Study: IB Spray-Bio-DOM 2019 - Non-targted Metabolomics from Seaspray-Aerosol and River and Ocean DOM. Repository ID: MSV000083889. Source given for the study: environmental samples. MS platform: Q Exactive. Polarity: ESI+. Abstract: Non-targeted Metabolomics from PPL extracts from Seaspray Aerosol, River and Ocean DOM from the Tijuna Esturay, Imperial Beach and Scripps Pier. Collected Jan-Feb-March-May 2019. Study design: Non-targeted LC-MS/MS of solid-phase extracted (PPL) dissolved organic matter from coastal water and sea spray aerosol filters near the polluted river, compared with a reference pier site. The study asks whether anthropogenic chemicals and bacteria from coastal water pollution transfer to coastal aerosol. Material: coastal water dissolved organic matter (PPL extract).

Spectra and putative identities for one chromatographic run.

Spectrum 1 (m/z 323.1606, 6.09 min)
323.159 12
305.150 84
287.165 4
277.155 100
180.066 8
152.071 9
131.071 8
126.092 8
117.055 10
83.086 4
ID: Likely formula C16H22N2O5 ([M+H]+, ion C16H23N2O5+). (p = 0.83).
Assigned peaks: 117.055: C5H9O3+; 126.092: C7H12NO+; 131.071: C6H11O3+; 152.071: C8H10NO2+; 180.066: C9H10NO3+; 277.155: C15H21N2O3+ (CH2O2 lost); 305.150: C16H21N2O4+ (H2O lost); 323.159: C16H23N2O5+ precursor

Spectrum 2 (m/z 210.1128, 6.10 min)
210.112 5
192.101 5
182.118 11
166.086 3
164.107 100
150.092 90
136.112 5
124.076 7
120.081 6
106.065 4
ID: The ion is C11H16NO3+. (p = 1.00).
Assigned peaks: 106.065: C7H8N+; 120.081: C8H10N+ (C3H6O3 lost); 124.076: C7H10NO+ (C4H6O2 lost); 136.112: C9H14N+ (C2H2O3 lost); 150.092: C9H12NO+ (C2H4O2 lost); 164.107: C10H14NO+ (CH2O2 lost); 182.118: C10H16NO2+ (CO lost); 192.101: C11H14NO2+ (H2O lost); 210.112: C11H16NO3+ precursor

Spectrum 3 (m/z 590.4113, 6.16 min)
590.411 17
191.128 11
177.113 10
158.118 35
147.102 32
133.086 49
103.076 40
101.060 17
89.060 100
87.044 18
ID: The ion is C27H60NO12+. (p = 0.96).
Assigned peaks: 87.044: C4H7O2+; 89.060: C4H9O2+; 101.060: C5H9O2+; 103.076: C5H11O2+; 133.086: C6H13O3+; 147.102: C7H15O3+; 158.118: C8H16NO2+; 177.113: C8H17O4+; 191.128: C9H19O4+; 590.411: C27H60NO12+ precursor

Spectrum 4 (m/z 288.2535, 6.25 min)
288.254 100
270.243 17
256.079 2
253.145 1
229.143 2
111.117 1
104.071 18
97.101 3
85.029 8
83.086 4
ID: Likely formula C16H33NO3 ([M+H]+, ion C16H34NO3+). (p = 0.79).
Assigned peaks: 83.086: C6H11+; 85.029: C4H5O2+; 97.101: C7H13+; 104.071: C4H10NO2+; 111.117: C8H15+; 270.243: C16H32NO2+ (H2O lost); 288.254: C16H34NO3+ precursor

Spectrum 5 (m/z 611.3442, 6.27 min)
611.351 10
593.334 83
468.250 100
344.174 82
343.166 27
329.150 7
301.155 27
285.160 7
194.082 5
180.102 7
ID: Likely formula C33H46N4O7 ([M+H]+, ion C33H47N4O7+). Likely class: Tetrapyrroles and derivatives. (p = 0.96).
Assigned peaks: 180.102: C10H14NO2+; 194.082: C10H12NO3+; 285.160: C17H21N2O2+; 301.155: C17H21N2O3+; 329.150: C18H21N2O4+; 343.166: C19H23N2O4+; 344.174: C19H24N2O4+•; 468.250: C26H34N3O5+; 593.334: C33H45N4O6+ (H2O lost); 611.351: C33H47N4O7+ precursor

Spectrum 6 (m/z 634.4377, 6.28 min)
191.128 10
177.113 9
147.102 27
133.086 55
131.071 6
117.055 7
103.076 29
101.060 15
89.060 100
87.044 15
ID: Likely formula C29H60O13 ([M+NH4]+, ion C29H64NO13+). (p = 0.96).
Assigned peaks: 87.044: C4H7O2+; 89.060: C4H9O2+; 101.060: C5H9O2+; 103.076: C5H11O2+; 117.055: C5H9O3+; 131.071: C6H11O3+; 133.086: C6H13O3+; 147.102: C7H15O3+; 177.113: C8H17O4+; 191.128: C9H19O4+

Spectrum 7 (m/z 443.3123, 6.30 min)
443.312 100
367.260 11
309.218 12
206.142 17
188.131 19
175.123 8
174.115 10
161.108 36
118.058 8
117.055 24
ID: Ion C23H43N2O6+; neutral C23H42N2O6, RDBE 4; structure open.
Assigned peaks: 117.055: C5H9O3+; 161.108: C10H13N2+; 174.115: C11H14N2+•; 175.123: C11H15N2+; 188.131: C12H16N2+•; 206.142: C12H18N2O+•; 309.218: C17H29N2O3+; 367.260: C20H35N2O4+ (C3H8O2 lost); 443.312: C23H43N2O6+ precursor

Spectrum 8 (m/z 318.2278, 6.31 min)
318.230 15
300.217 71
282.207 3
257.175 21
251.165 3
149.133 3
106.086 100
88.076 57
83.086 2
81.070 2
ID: Level 3: related to the [M+H]+ ion of a known compound, O=C(CCCCCCCCCO)N(CCO)CCO, with +C2H2O (+42.0106 Da). (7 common, 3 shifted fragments) So [M+H]+ of C16H31NO5. Treat the relationship as a lead only.
Assigned peaks: 81.070: C6H9+; 83.086: C6H11+; 88.076: C4H10NO+; 106.086: C4H12NO2+; 257.175: C14H25O4+ (C2H7NO lost); 282.207: C16H28NO3+ (2 H2O lost); 300.217: C16H30NO4+ (H2O lost); 318.230: C16H32NO5+ precursor

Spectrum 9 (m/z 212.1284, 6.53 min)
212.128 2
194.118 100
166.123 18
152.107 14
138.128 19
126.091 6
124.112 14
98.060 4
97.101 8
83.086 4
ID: Likely formula C11H17NO3 ([M+H]+, ion C11H18NO3+). (p = 0.85).
Assigned peaks: 97.101: C7H13+; 98.060: C5H8NO+; 124.112: C8H14N+ (C3H4O3 lost); 126.091: C7H12NO+ (C4H6O2 lost); 138.128: C9H16N+ (C2H2O3 lost); 152.107: C9H14NO+ (C2H4O2 lost); 166.123: C10H16NO+ (CH2O2 lost); 194.118: C11H16NO2+ (H2O lost); 212.128: C11H18NO3+ precursor

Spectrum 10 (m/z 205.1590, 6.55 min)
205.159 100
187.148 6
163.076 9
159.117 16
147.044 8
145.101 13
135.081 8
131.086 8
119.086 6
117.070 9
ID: The ion is C14H21O+. (p = 1.00).
Assigned peaks: 117.070: C9H9+ (C5H12O lost); 119.086: C9H11+ (C5H10O lost); 131.086: C10H11+ (C4H10O lost); 135.081: C9H11O+ (C5H10 lost); 145.101: C11H13+ (C3H8O lost); 159.117: C12H15+ (C2H6O lost); 187.148: C14H19+ (H2O lost); 205.159: C14H21O+ precursor

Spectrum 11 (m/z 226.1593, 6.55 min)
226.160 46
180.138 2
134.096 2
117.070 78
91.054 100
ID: The ion is C16H20N+. (p = 1.00).
Assigned peaks: 91.054: C7H7+; 117.070: C9H9+; 226.160: C16H20N+ precursor

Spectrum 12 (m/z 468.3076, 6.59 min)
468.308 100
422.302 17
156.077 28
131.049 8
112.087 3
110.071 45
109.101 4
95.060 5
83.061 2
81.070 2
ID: Likely formula C24H41N3O6 ([M+H]+, ion C24H42N3O6+). (p = 0.90).
Assigned peaks: 81.070: C6H9+; 83.061: C4H7N2+; 95.060: C5H7N2+; 109.101: C8H13+; 110.071: C5H8N3+; 112.087: C5H10N3+; 131.049: C9H7O+; 156.077: C6H10N3O2+; 422.302: C23H40N3O4+ (CH2O2 lost); 468.308: C24H42N3O6+ precursor

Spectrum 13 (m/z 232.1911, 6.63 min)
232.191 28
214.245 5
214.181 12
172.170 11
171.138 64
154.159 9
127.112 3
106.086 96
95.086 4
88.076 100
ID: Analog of Lauryl diethanolamide (CCCCCCCCCCCC(=O)N(CCO)CCO); mass difference -56.0626, -C4H8. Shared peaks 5, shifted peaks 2. That gives C12H25NO3 ([M+H]+). The scaffold is a hypothesis.
Assigned peaks: 88.076: C4H10NO+; 95.086: C7H11+; 106.086: C4H12NO2+; 171.138: C10H19O2+ (C2H7NO lost); 214.181: C12H24NO2+ (H2O lost); 232.191: C12H26NO3+ precursor

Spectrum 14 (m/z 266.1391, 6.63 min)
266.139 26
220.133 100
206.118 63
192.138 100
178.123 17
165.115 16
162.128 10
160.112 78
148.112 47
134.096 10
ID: [M+H]+ of C14H19NO4; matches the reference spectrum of COCC(=O)N(c1c(C)cccc1C)C(C)C(=O)O.
Assigned peaks: 134.096: C9H12N+; 148.112: C10H14N+; 160.112: C11H14N+; 162.128: C11H16N+; 165.115: C10H15NO+•; 178.123: C11H16NO+ (C3H4O3 lost); 192.138: C12H18NO+ (C2H2O3 lost); 206.118: C12H16NO2+ (C2H4O2 lost); 220.133: C13H18NO2+ (CH2O2 lost); 266.139: C14H20NO4+ precursor

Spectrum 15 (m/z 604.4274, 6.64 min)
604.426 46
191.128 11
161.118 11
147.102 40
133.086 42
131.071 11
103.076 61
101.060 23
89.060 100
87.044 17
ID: Likely formula C28H58O12 ([M+NH4]+, ion C28H62NO12+). (p = 0.94).
Assigned peaks: 87.044: C4H7O2+; 89.060: C4H9O2+; 101.060: C5H9O2+; 103.076: C5H11O2+; 131.071: C6H11O3+; 133.086: C6H13O3+; 147.102: C7H15O3+; 161.118: C8H17O3+; 191.128: C9H19O4+; 604.426: C28H62NO12+ precursor

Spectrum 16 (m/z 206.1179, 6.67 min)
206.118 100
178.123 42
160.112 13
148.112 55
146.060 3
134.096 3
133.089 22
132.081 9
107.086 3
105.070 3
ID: Level 3: related to the [M+H]+ ion of 7-(Ethylamino)-4-methylcoumarin, CCNc1ccc2c(C)cc(=O)oc2c1, with +H2 (+2.0157 Da). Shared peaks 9, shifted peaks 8. Formula C12H15NO2, [M+H]+. The formula is firmer than the structure. Possibly an in-source product of 14.
Assigned peaks: 105.070: C8H9+; 107.086: C8H11+ (C4H5NO2 lost); 132.081: C9H10N+ (C3H6O2 lost); 134.096: C9H12N+ (C3H4O2 lost); 146.060: C9H8NO+ (C3H8O lost); 148.112: C10H14N+ (C2H2O2 lost); 160.112: C11H14N+ (CH2O2 lost); 178.123: C11H16NO+ (CO lost); 206.118: C12H16NO2+ precursor

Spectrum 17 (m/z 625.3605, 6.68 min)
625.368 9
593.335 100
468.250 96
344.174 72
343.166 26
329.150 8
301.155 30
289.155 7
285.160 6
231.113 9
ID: Likely formula C34H48N4O7 ([M+H]+, ion C34H49N4O7+). (p = 0.96).
Assigned peaks: 231.113: C13H15N2O2+; 285.160: C17H21N2O2+; 289.155: C16H21N2O3+; 301.155: C17H21N2O3+; 329.150: C18H21N2O4+; 343.166: C19H23N2O4+; 344.174: C19H24N2O4+•; 468.250: C26H34N3O5+; 593.335: C33H45N4O6+ (CH4O lost); 625.368: C34H49N4O7+ precursor

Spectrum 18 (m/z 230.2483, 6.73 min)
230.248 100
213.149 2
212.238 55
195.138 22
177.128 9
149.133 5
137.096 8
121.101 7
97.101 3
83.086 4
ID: Likely formula C14H31NO ([M+H]+, ion C14H32NO+). (p = 0.99).
Assigned peaks: 83.086: C6H11+; 97.101: C7H13+; 212.238: C14H30N+ (H2O lost); 230.248: C14H32NO+ precursor

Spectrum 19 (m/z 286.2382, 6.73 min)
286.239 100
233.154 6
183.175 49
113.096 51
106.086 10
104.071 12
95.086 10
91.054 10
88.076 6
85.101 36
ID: Best ion formula, uncertain: C16H32NO3+. (p = 0.87).
Assigned peaks: 85.101: C6H13+; 91.054: C7H7+; 95.086: C7H11+; 113.096: C7H13O+; 183.175: C12H23O+; 286.239: C16H32NO3+ precursor

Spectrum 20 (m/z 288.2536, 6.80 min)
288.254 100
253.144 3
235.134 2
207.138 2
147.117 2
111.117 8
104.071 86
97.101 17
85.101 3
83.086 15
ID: The ion is C16H34NO3+. (p = 0.99).
Assigned peaks: 83.086: C6H11+; 97.101: C7H13+; 104.071: C4H10NO2+; 111.117: C8H15+; 288.254: C16H34NO3+ precursor

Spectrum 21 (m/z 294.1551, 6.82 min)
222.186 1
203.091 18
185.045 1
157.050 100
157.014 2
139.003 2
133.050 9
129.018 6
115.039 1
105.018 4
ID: Triethyl citrate, C12H20O7, [M+NH4]+, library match (level 2). SMILES C(C(=O)OCC)C(O)(CC(=O)OCC)C(=O)OCC.
Assigned peaks: 105.018: C3H5O4+; 115.039: C5H7O3+; 129.018: C5H5O4+; 133.050: C5H9O4+; 157.050: C7H9O4+; 203.091: C9H15O5+ (C3H9NO2 lost)

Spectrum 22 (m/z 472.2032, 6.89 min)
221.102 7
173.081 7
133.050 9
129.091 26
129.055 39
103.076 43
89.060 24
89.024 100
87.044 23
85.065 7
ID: Best ion formula, uncertain: C18H34NO13+. (p = 0.53).
Assigned peaks: 85.065: C5H9O+; 87.044: C4H7O2+; 89.024: C3H5O3+; 89.060: C4H9O2+; 103.076: C5H11O2+; 129.055: C6H9O3+; 129.091: C7H13O2+; 133.050: C5H9O4+; 173.081: C8H13O4+; 221.102: C9H17O6+

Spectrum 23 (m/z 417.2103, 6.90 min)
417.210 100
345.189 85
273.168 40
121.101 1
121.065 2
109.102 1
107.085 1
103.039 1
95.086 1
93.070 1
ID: Likely formula C18H34O9 ([M+Na]+, ion C18H34NaO9+). Likely class: Carboxylic acids and derivatives. (p = 0.95).
Assigned peaks: 273.168: C12H26NaO5+; 345.189: C15H30NaO7+ (C3H4O2 lost); 417.210: C18H34NaO9+ precursor
Candidates for C18H34O9 [M+Na]+, with the chance of each: O=C(O)CCOCCCOCCCOCCCOCCCOCCC(=O)O (in silico) 0.15; C=CCOCCOCCOCCOCCOCCOCCOCCC(=O)O 0.08; other 0.77

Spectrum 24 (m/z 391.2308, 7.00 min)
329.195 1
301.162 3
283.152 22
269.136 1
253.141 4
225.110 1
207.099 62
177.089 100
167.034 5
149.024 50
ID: Hexa(methoxymethyl)melamine, C15H30N6O6, [M+H]+, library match (level 2). SMILES COCN(COC)c1nc(N(COC)COC)nc(N(COC)COC)n1.
Assigned peaks: 177.089: C7H9N6+; 207.099: C8H11N6O+; 301.162: C11H21N6O4+ (C4H10O2 lost)

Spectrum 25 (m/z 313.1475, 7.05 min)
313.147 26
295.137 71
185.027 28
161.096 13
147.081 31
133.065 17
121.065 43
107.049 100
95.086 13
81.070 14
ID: The ion is C16H25O4S+. (p = 0.98).
Assigned peaks: 81.070: C6H9+; 95.086: C7H11+; 107.049: C7H7O+; 121.065: C8H9O+; 133.065: C9H9O+; 147.081: C10H11O+; 161.096: C11H13O+; 185.027: C8H9O3S+; 295.137: C16H23O3S+ (H2O lost); 313.147: C16H25O4S+ precursor

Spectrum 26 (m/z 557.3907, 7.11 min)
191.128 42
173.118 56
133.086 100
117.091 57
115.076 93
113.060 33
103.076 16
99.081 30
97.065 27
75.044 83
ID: Likely formula C27H56O11 ([M+H]+, ion C27H57O11+). (p = 0.95).
Assigned peaks: 75.044: C3H7O2+; 97.065: C6H9O+; 99.081: C6H11O+; 103.076: C5H11O2+; 113.060: C6H9O2+; 115.076: C6H11O2+; 117.091: C6H13O2+; 133.086: C6H13O3+; 173.118: C9H17O3+; 191.128: C9H19O4+

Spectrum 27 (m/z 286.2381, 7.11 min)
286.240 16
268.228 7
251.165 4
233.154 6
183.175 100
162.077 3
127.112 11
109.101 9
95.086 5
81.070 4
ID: The ion is C16H32NO3+. (p = 0.96).
Assigned peaks: 95.086: C7H11+; 109.101: C8H13+; 127.112: C8H15O+; 183.175: C12H23O+; 268.228: C16H30NO2+ (H2O lost); 286.240: C16H32NO3+ precursor

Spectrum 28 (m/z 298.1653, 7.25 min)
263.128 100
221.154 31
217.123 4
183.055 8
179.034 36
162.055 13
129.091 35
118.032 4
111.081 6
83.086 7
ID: Likely formula C15H20O5 ([M+NH4]+, ion C15H24NO5+). (p = 0.95).
Assigned peaks: 83.086: C6H11+; 111.081: C7H11O+; 129.091: C7H13O2+; 162.055: C9H8NO2+; 217.123: C14H17O2+ (CH7NO3 lost); 221.154: C14H21O2+ (CH3NO3 lost); 263.128: C15H19O4+ (H2O + NH3 lost)

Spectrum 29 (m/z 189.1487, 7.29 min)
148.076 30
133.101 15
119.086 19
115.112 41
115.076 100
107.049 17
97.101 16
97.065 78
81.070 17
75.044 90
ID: Likely formula C10H20O3 ([M+H]+, ion C10H21O3+). (p = 0.95).
Assigned peaks: 75.044: C3H7O2+; 81.070: C6H9+; 97.065: C6H9O+ (C4H12O2 lost); 97.101: C7H13+ (C3H8O3 lost); 115.076: C6H11O2+ (C4H10O lost); 115.112: C7H15O+ (C3H6O2 lost); 119.086: C9H11+ (CH10O3 lost)

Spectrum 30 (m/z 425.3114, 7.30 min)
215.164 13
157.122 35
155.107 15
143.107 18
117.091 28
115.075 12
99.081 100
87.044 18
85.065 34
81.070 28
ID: Likely formula C21H44O8 ([M+H]+, ion C21H45O8+). (p = 0.91).
Assigned peaks: 81.070: C6H9+; 85.065: C5H9O+; 87.044: C4H7O2+; 99.081: C6H11O+; 115.075: C6H11O2+; 117.091: C6H13O2+; 143.107: C8H15O2+; 155.107: C9H15O2+; 157.122: C9H17O2+; 215.164: C12H23O3+

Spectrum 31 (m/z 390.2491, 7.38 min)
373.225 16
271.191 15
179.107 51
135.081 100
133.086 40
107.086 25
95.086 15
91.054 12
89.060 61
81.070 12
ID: Likely formula C19H32O7 ([M+NH4]+, ion C19H36NO7+). (p = 0.89).
Assigned peaks: 81.070: C6H9+; 89.060: C4H9O2+; 91.054: C7H7+; 95.086: C7H11+; 107.086: C8H11+; 133.086: C6H13O3+; 135.081: C9H11O+; 179.107: C11H15O2+; 271.191: C15H27O4+
Candidates for C19H32O7 [M+NH4]+, with the chance of each: Cc1ccc(OCCOCCOCCOCCOCCOCCO)cc1 (in silico) 0.10; Cc1cccc(OCCOCCOCCOCCOCCOCCO)c1 (in silico) 0.03; other 0.87

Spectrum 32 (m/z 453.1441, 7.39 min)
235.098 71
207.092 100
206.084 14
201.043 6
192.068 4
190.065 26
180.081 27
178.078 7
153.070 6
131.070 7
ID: The ion is C22H22ClN6O3+. (p = 0.93).
Assigned peaks: 131.070: C6H11O3+; 153.070: C12H9+; 180.081: C13H10N+; 190.065: C14H8N+; 201.043: C8H10ClN2O2+; 206.084: C14H10N2+•; 207.092: C14H11N2+; 235.098: C14H11N4+

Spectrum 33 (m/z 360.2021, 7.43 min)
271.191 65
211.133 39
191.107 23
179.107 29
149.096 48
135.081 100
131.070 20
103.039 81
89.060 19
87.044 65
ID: Likely formula C17H26O7 ([M+NH4]+, ion C17H30NO7+). (p = 0.94).
Assigned peaks: 87.044: C4H7O2+; 89.060: C4H9O2+; 103.039: C4H7O3+; 131.070: C6H11O3+; 135.081: C9H11O+; 149.096: C10H13O+; 179.107: C11H15O2+; 191.107: C12H15O2+; 211.133: C12H19O3+; 271.191: C15H27O4+ (C2H3NO3 lost)

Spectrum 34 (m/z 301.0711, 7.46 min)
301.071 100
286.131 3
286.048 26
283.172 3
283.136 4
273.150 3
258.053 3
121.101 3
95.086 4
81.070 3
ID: The ion is C16H13O6+. (p = 0.97).
Assigned peaks: 258.053: C14H10O5+•; 286.048: C15H10O6+•; 301.071: C16H13O6+ precursor
Candidates for C16H12O6 [M+H]+, with the chance of each: Diosmetin, COc1ccc(-c2cc(=O)c3c(O)cc(O)cc3o2)cc1O 0.06; psi-tectorigenin, COc1c(O)cc(O)c2c(=O)c(-c3ccc(O)cc3)coc12 0.05; other 0.89

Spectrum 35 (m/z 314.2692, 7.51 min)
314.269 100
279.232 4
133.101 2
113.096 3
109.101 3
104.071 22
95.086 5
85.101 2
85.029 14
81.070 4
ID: The ion is C18H36NO3+. (p = 0.98).
Assigned peaks: 81.070: C6H9+; 85.029: C4H5O2+; 85.101: C6H13+; 95.086: C7H11+; 109.101: C8H13+; 113.096: C7H13O+; 133.101: C10H13+; 279.232: C18H31O2+ (H2O + NH3 lost); 314.269: C18H36NO3+ precursor

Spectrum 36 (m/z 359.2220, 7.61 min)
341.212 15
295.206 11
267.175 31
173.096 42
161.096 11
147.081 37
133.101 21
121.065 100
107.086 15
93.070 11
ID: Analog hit: testolactone | CC12CCC3C(CC=C4CC(=O)C=CC43C)C1CCC(=O)O2 | [M+H]+ | delta +58.0419 | +C3H6O. (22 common, 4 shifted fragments) So [M+H]+ of C22H30O4. Treat the relationship as a lead only.
Assigned peaks: 93.070: C7H9+; 107.086: C8H11+; 121.065: C8H9O+; 133.101: C10H13+; 147.081: C10H11O+; 161.096: C11H13O+; 173.096: C12H13O+; 341.212: C22H29O3+ (H2O lost)

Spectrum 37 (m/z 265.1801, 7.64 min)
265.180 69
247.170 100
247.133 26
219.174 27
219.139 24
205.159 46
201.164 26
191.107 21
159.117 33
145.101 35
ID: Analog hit: parthenolide | C=C1C(=O)OC2C1CCC(C)=CCCC1(C)OC21 | [M+H]+ | delta +16.0313 | +CH4. (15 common, 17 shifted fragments) Ion C16H25O3+, neutral C16H24O3. The link is tentative.
Assigned peaks: 145.101: C11H13+; 159.117: C12H15+; 191.107: C12H15O2+ (C4H10O lost); 201.164: C15H21+ (CH2O2 + H2O lost); 205.159: C14H21O+ (C2H4O2 lost); 219.139: C14H19O2+ (C2H6O lost); 219.174: C15H23O+ (CH2O2 lost); 247.170: C16H23O2+ (H2O lost); 265.180: C16H25O3+ precursor

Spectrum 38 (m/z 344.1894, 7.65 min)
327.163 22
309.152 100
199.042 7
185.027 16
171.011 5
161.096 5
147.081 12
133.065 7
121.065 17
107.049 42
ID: Best ion formula, uncertain: C17H30NO4S+. (p = 0.88).
Assigned peaks: 107.049: C7H7O+; 121.065: C8H9O+; 133.065: C9H9O+; 147.081: C10H11O+; 161.096: C11H13O+; 171.011: C7H7O3S+; 185.027: C8H9O3S+; 199.042: C9H11O3S+; 309.152: C17H25O3S+ (H2O + NH3 lost); 327.163: C17H27O4S+ (NH3 lost)
